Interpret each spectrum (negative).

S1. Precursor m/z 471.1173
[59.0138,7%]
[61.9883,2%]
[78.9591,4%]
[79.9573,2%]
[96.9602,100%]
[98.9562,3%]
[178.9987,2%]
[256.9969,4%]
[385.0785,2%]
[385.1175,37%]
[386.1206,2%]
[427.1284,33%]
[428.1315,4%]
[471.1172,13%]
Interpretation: Ion C17H27O13S-, likely [M-H]- of C17H28O13S; structure open. Collision energy 27.5.
Assigned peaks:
59.0138 = C2H3O2-
96.9602 = HO4S-
256.9969 = C6H9O9S-
385.1175 = C14H25O10S- loss of C3H2O3
427.1284 = C16H27O11S- loss of CO2
471.1172 = C17H27O13S- precursor

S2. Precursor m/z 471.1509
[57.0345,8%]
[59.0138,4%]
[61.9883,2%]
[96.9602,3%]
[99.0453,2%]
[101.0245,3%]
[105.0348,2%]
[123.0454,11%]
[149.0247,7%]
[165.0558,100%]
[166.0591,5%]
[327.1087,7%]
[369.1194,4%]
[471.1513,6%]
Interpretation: Ion C21H27O12-, likely [M-H]- of C21H28O12; structure open. Collision energy 27.5.
Assigned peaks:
57.0345 = C3H5O-
59.0138 = C2H3O2-
123.0454 = C7H7O2-
149.0247 = C8H5O3-
165.0558 = C9H9O3-
327.1087 = C15H19O8-
369.1194 = C17H21O9-
471.1513 = C21H27O12- precursor

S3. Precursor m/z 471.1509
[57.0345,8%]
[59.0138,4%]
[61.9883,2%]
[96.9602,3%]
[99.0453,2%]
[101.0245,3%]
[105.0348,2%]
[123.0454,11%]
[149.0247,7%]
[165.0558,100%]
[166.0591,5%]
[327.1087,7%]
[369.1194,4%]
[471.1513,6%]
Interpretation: Ion C21H27O12-, likely [M-H]- of C21H28O12; structure open. Collision energy 27.5.
Assigned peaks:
57.0345 = C3H5O-
59.0138 = C2H3O2-
123.0454 = C7H7O2-
149.0247 = C8H5O3-
165.0558 = C9H9O3-
327.1087 = C15H19O8-
369.1194 = C17H21O9-
471.1513 = C21H27O12- precursor

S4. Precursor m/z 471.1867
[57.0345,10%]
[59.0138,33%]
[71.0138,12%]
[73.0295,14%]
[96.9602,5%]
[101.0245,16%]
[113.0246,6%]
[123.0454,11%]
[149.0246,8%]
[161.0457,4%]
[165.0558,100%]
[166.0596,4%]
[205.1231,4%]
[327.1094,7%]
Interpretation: Ion C22H31O11-, likely [M-H]- of C22H32O11; structure open. Collision energy 27.5.
Assigned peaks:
57.0345 = C3H5O-
59.0138 = C2H3O2-
71.0138 = C3H3O2-
73.0295 = C3H5O2-
101.0245 = C4H5O3-
113.0246 = C5H5O3-
123.0454 = C7H7O2-
149.0246 = C8H5O3-
161.0457 = C6H9O5-
165.0558 = C9H9O3-
205.1231 = C13H17O2-
327.1094 = C15H19O8-

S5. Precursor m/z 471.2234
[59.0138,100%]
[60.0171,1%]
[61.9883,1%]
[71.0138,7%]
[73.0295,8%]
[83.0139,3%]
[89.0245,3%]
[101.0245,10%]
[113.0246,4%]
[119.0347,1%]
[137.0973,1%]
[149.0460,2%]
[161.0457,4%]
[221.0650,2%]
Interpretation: Formula C23H36O10 ([M-H]-), rings plus double bonds: 6. No structure assigned. Collision energy 27.5.
Assigned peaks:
59.0138 = C2H3O2-
71.0138 = C3H3O2-
73.0295 = C3H5O2-
101.0245 = C4H5O3-

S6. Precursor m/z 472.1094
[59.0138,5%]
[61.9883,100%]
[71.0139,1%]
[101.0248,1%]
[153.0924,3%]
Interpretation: Level 4: C19H22NO13-. Collision energy 27.5.
Assigned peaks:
59.0138 = C2H3O2-

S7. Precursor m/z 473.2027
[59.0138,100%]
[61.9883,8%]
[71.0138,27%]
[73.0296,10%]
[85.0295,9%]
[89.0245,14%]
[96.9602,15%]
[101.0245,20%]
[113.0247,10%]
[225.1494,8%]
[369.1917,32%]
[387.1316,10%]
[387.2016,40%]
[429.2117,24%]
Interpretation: Ion C22H33O11-, likely [M-H]- of C22H34O11; structure open. Collision energy 27.5.
Assigned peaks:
59.0138 = C2H3O2-
71.0138 = C3H3O2-
73.0296 = C3H5O2-
85.0295 = C4H5O2-
89.0245 = C3H5O3-
101.0245 = C4H5O3-
113.0247 = C5H5O3-
225.1494 = C13H21O3-
369.1917 = C19H29O7-
387.1316 = C17H23O10- loss of C5H10O
387.2016 = C19H31O8- loss of C3H2O3

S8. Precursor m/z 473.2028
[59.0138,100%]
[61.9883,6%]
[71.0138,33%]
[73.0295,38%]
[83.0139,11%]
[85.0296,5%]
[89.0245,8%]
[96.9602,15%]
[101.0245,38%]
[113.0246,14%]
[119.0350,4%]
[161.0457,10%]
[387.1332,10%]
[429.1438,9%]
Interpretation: Ion formula C22H33O11-; adduct and structure open. Collision energy 27.5.
Assigned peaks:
59.0138 = C2H3O2-
71.0138 = C3H3O2-
73.0295 = C3H5O2-
83.0139 = C4H3O2-
85.0296 = C4H5O2-
89.0245 = C3H5O3-
101.0245 = C4H5O3-
113.0246 = C5H5O3-
119.0350 = C4H7O4-
161.0457 = C6H9O5-

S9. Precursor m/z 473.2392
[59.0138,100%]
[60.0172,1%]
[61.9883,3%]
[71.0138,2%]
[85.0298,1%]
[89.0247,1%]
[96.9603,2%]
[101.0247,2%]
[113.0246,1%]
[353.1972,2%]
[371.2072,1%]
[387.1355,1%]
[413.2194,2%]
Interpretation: Tentative composition C23H37O10-. Collision energy 27.5.
Assigned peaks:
59.0138 = C2H3O2-

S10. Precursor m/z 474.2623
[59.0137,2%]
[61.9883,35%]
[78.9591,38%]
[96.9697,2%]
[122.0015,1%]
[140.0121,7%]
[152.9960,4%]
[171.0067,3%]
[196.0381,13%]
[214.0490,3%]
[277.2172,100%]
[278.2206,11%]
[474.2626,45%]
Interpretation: [M-H]- of LPE 18:3, C23H42NO7P (rule-based lipid annotation). Collision energy 27.5.
Assigned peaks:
78.9591 = O3P-
140.0121 = C2H7NO4P-
152.9960 = C3H6O5P-
196.0381 = C5H11NO5P-
277.2172 = C18H29O2-
474.2626 = C23H41NO7P- precursor

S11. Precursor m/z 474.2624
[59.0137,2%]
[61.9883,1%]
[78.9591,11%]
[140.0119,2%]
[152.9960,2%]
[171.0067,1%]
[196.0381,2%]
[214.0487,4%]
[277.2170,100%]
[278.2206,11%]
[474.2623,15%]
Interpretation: lysophosphatidylethanolamine; LPE 18:3; C23H42NO7P; [M-H]-. Collision energy 27.5.
Assigned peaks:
78.9591 = O3P-
277.2170 = C18H29O2-
474.2623 = C23H41NO7P- precursor

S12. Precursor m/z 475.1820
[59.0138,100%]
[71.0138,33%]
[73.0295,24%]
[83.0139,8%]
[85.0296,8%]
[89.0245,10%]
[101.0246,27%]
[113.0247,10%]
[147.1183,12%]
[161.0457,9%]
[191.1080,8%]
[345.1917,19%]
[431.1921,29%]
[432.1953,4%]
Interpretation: Ion formula C21H31O12-; adduct and structure open. Collision energy 27.5.
Assigned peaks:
59.0138 = C2H3O2-
71.0138 = C3H3O2-
73.0295 = C3H5O2-
83.0139 = C4H3O2-
85.0296 = C4H5O2-
89.0245 = C3H5O3-
101.0246 = C4H5O3-
113.0247 = C5H5O3-
147.1183 = C11H15-
161.0457 = C6H9O5-
191.1080 = C12H15O2-
345.1917 = C17H29O7-
431.1921 = C20H31O10- loss of CO2

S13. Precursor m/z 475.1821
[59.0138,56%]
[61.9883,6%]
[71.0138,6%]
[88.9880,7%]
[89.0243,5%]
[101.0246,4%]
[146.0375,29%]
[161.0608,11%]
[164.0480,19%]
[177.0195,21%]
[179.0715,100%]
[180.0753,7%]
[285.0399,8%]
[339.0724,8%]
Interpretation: Ion formula C21H31O12-; adduct and structure open. Collision energy 27.5.
Assigned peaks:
59.0138 = C2H3O2-
71.0138 = C3H3O2-
88.9880 = C2HO4-
89.0243 = C3H5O3-
146.0375 = C9H6O2-•
161.0608 = C10H9O2-
164.0480 = C9H8O3-•
177.0195 = C9H5O4-
179.0715 = C10H11O3-
Possible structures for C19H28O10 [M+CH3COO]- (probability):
0.24 COc1cc(C=CCO)ccc1OC(CO)COC1OC(CO)C(O)C(O)C1O
0.04 COc1cc(C=CCOC(CO)COC2OC(CO)C(O)C(O)C2O)ccc1O
0.72 not listed

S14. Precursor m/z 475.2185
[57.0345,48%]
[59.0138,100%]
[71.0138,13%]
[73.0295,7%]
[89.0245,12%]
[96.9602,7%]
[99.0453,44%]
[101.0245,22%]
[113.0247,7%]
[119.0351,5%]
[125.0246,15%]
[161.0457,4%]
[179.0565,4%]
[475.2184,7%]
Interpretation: Ion C22H35O11-, likely [M-H]- of C22H36O11; structure open. Class: Saccharolipids. Collision energy 27.5.
Assigned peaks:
57.0345 = C3H5O-
59.0138 = C2H3O2-
71.0138 = C3H3O2-
73.0295 = C3H5O2-
89.0245 = C3H5O3-
99.0453 = C5H7O2-
101.0245 = C4H5O3-
113.0247 = C5H5O3-
119.0351 = C4H7O4-
125.0246 = C6H5O3-
161.0457 = C6H9O5-
179.0565 = C6H11O6-
475.2184 = C22H35O11- precursor

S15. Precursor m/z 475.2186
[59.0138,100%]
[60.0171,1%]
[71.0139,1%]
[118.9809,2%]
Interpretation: Ion formula C22H35O11-; adduct and structure open. Collision energy 27.5.
Assigned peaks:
59.0138 = C2H3O2-

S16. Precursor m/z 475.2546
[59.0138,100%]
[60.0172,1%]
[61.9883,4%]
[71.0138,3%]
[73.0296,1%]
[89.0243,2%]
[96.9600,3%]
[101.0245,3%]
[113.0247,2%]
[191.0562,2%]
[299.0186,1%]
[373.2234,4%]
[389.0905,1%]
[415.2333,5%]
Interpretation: Tentative composition C23H39O10-. Collision energy 27.5.
Assigned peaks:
59.0138 = C2H3O2-
415.2333 = C21H35O8- loss of C2H4O2

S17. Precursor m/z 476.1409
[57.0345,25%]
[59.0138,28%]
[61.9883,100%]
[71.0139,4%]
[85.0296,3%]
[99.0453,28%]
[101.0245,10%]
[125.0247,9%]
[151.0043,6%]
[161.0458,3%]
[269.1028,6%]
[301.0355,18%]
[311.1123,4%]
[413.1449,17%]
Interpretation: Tentative composition C19H26NO13-. Collision energy 27.5.
Assigned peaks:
57.0345 = C3H5O-
59.0138 = C2H3O2-
99.0453 = C5H7O2-
101.0245 = C4H5O3-
125.0247 = C6H5O3-
269.1028 = C13H17O6-

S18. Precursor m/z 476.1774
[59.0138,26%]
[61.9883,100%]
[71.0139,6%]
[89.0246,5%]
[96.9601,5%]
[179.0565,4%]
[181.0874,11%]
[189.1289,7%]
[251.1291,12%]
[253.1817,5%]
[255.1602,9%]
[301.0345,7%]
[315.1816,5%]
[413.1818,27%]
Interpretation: Formula only (level 4): ion C20H30NO12-; adduct uncertain. Collision energy 27.5.
Assigned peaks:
59.0138 = C2H3O2-
71.0139 = C3H3O2-
89.0246 = C3H5O3-
179.0565 = C6H11O6-
181.0874 = C10H13O3-
189.1289 = C13H17O-
251.1291 = C14H19O4-
253.1817 = C15H25O3-
255.1602 = C14H23O4-
315.1816 = C16H27O6-

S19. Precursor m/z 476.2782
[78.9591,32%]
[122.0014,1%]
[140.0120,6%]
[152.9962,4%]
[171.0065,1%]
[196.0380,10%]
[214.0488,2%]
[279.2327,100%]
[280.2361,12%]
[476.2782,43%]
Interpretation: Lipid: LPE 18:2 (C23H44NO7P, [M-H]-). Collision energy 27.5.
Assigned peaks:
78.9591 = O3P-
140.0120 = C2H7NO4P-
196.0380 = C5H11NO5P-
279.2327 = C18H31O2-
476.2782 = C23H43NO7P- precursor

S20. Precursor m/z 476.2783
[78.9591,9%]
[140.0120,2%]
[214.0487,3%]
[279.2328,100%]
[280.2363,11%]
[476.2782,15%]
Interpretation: Fragments are those of a lysophosphatidylethanolamine. Mass fits LPE 18:2, C23H44NO7P, as [M-H]-. The chain is known only by its carbons and double bonds. Collision energy 27.5.
Assigned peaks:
78.9591 = O3P-
279.2328 = C18H31O2-
476.2782 = C23H43NO7P- precursor

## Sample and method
Species named by the depositors: Coriandrum sativum
MS platform: Q Exactive
Dataset: Reference metabolome of Coriandrum sativum, several tissues, redundant spectra removed
